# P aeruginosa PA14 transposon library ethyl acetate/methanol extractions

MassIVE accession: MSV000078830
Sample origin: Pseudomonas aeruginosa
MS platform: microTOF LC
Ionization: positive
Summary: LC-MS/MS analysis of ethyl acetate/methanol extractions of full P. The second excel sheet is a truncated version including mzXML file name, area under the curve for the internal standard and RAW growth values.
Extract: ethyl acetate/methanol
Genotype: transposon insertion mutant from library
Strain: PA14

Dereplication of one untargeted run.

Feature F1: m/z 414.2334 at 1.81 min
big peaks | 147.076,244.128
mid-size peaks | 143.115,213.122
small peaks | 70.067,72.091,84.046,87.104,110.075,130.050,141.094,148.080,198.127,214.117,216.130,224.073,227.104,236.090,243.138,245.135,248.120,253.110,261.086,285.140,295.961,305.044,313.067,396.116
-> Likely formula C18H31N5O6 ([M+H]+, ion C18H32N5O6+). Confidence 0.94.
Peaks:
- 84.046 C4H6NO+
- 130.050 C5H8NO3+
- 147.076 C5H11N2O3+
- 213.122 C10H17N2O3+
- 244.128 C10H18N3O4+
Structure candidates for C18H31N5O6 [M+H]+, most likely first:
- CCC(C)C(NC(=O)CN)C(=O)N1CCCC1C(=O)NC(CCC(N)=O)C(=O)O (in silico) 11%
- CC(C)CC(NC(=O)CN)C(=O)N1CCCC1C(=O)NC(CCC(N)=O)C(=O)O (in silico) 10%
- not listed 79%

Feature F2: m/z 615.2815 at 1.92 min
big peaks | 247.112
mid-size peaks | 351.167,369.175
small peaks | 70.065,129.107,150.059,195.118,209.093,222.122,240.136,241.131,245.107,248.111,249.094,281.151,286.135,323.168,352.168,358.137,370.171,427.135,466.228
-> Likely formula C26H42N6O9S ([M+H]+, ion C26H43N6O9S+). Class: Polypeptides. Confidence 0.93.
Peaks:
- 70.065 C4H8N+
- 150.059 C5H12NO2S+
- 222.122 C11H16N3O2+
Structure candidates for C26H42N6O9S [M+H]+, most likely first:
- CSCCC(NC(=O)C1CCCN1C(=O)C(CCC(=O)O)NC(=O)C(CCCCN)NC(=O)C1CCC(=O)N1)C(=O)O (in silico) 20%
- not listed 80%

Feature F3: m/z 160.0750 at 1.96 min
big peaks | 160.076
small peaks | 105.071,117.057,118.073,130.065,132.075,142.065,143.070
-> Likely formula C10H9NO ([M+H]+, ion C10H10NO+). Confidence 0.95.
Peaks:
- 105.071 C8H9+ loss of C2HNO
- 130.065 C9H8N+ loss of CH2O
- 142.065 C10H8N+ loss of H2O
- 160.076 precursor
Structure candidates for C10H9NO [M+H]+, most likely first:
- quinolin-4-ylmethanol, OCc1ccnc2ccccc12 41%
- 2-(oxiran-2-yl)-1H-indole, c1ccc2[nH]c(C3CO3)cc2c1 5%
- 5,6-dihydrocyclohepta[c]pyridin-7-one, O=C1C=Cc2cnccc2CC1 3%
- not listed 51%

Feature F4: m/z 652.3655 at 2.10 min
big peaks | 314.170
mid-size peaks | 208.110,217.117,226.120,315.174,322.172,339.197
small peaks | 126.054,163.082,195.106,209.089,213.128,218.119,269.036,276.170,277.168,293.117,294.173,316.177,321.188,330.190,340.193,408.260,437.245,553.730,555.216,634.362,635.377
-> Likely formula C30H49N7O9 ([M+H]+, ion C30H50N7O9+). Confidence 0.94.
Peaks:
- 126.054 C6H8NO2+
- 209.089 C5H13N4O5+
- 226.120 C10H16N3O3+
- 276.170 C15H22N3O2+
- 437.245 C19H37N2O9+
- 634.362 C30H48N7O8+ loss of H2O
Structure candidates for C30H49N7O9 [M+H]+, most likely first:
- CC(C)CC(NC(=O)C1CCCN1C(=O)C(N)CCC(N)=O)C(=O)N1CCCC1C(=O)N1CCCC1C(=O)NC(C(=O)O)C(C)O (in silico) 8%
- CCC(C)C(NC(=O)C1CCCN1C(=O)C(N)CCC(N)=O)C(=O)N1CCCC1C(=O)N1CCCC1C(=O)NC(C(=O)O)C(C)O (in silico) 4%
- not listed 88%

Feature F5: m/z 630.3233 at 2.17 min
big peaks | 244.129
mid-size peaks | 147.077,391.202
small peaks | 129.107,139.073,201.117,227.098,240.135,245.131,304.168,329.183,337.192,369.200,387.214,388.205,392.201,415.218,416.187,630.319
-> Likely formula C30H43N7O8 ([M+H]+, ion C30H44N7O8+). Confidence 0.93.
Peaks:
- 147.077 C5H11N2O3+
- 227.098 C5H15N4O6+
- 240.135 C11H18N3O3+
- 630.319 precursor
Structure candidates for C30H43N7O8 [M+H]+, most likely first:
- NCCCCC(NC(=O)C1CCC(=O)N1)C(=O)NC(Cc1ccccc1)C(=O)N1CCCC1C(=O)NC(CCC(N)=O)C(=O)O (in silico) 23%
- not listed 77%

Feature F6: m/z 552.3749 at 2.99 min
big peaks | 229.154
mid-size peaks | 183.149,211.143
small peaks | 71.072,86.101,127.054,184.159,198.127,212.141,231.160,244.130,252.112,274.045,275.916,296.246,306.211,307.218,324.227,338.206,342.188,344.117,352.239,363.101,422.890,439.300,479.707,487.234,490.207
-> Likely formula C28H49N5O6 ([M+H]+, ion C28H50N5O6+). Confidence 0.91.
Peaks:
- 127.054 C10H7+
- 183.149 C10H19N2O+
- 198.127 C14H16N+
- 211.143 C11H19N2O2+
- 229.154 C11H21N2O3+
- 274.045 C12H8N3O5+
- 306.211 C12H28N5O4+
Structure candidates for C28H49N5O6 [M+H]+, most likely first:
- CC(C)CC(N)C(=O)N1CCCC1C(=O)NC(CC(C)C)C(=O)N1CCCC1C(=O)NC(CC(C)C)C(=O)O 33%
- CCC(C)C(N)C(=O)N1CCCC1C(=O)NC(C(=O)N1CCCC1C(=O)NC(C(=O)O)C(C)CC)C(C)CC (in silico) 10%
- not listed 57%

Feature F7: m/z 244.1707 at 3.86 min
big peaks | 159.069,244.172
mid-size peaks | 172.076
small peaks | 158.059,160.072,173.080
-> Best structure, with high confidence: HHQ, CCCCCCCc1cc(=O)c2ccccc2[nH]1 (C16H21NO, [M+H]+). Confidence 1.00.
Peaks:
- 158.059 C10H8NO+ loss of C6H14
- 172.076 C11H10NO+ loss of C5H12
- 244.172 precursor
Structure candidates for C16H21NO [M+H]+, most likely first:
- HHQ, CCCCCCCc1cc(=O)c2ccccc2[nH]1 100%
- not listed 0%

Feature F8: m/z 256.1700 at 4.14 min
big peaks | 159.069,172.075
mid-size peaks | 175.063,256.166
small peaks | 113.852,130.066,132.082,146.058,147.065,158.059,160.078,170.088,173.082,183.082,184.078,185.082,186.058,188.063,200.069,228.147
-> Composition C17H22NO+; not identified further. Class: Quinolines and derivatives. Confidence 0.98.
Peaks:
- 130.066 C9H8N+
- 158.059 C10H8NO+ loss of C7H14
- 172.075 C11H10NO+ loss of C6H12

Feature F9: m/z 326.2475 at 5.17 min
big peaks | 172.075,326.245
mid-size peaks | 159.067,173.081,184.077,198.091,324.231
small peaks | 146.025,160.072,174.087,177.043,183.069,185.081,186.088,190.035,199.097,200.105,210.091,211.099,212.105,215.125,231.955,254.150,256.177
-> Likely formula C22H31NO ([M+H]+, ion C22H32NO+). Confidence 0.93.
Peaks:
- 172.075 C11H10NO+
- 184.077 C12H10NO+
- 198.091 C13H12NO+
- 200.105 C13H14NO+
- 212.105 C14H14NO+
- 326.245 precursor
Structure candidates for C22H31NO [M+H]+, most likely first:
- 2-[(E)-tridec-4-enyl]-1H-quinolin-4-one, CCCCCCCCC=CCCCc1cc(=O)c2ccccc2[nH]1 30%
- not listed 70%

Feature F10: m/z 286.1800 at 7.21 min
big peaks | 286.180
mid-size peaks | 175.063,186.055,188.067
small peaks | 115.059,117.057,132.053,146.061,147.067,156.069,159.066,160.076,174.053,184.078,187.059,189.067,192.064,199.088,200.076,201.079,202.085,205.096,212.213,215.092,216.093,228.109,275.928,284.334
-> Likely formula C18H23NO2 ([M+H]+, ion C18H24NO2+). Confidence 0.94.
Peaks:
- 146.061 C9H8NO+
- 160.076 C10H10NO+
- 174.053 C10H8NO2+
- 186.055 C11H8NO2+
- 202.085 C12H12NO2+ loss of C6H12
- 286.180 precursor
Structure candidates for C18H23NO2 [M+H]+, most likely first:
- 1-hydroxy-2-(non-1-en-1-yl)quinolin-4-one, CCCCCCCC=Cc1cc(=O)c2ccccc2n1O 30%
- CCCCCCCC=Cc1[nH]c2ccccc2c(=O)c1O (in silico) 12%
- not listed 58%

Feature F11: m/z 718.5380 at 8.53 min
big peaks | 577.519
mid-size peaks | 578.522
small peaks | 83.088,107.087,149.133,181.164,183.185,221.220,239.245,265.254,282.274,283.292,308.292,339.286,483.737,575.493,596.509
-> Composition C39H77NO8P+; not identified further. Confidence 1.00.
Peaks:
- 107.087 C8H11+
- 149.133 C11H17+
- 265.254 C18H33O+
- 308.292 C20H38NO+
- 339.286 C21H39O3+
- 577.519 C37H69O4+
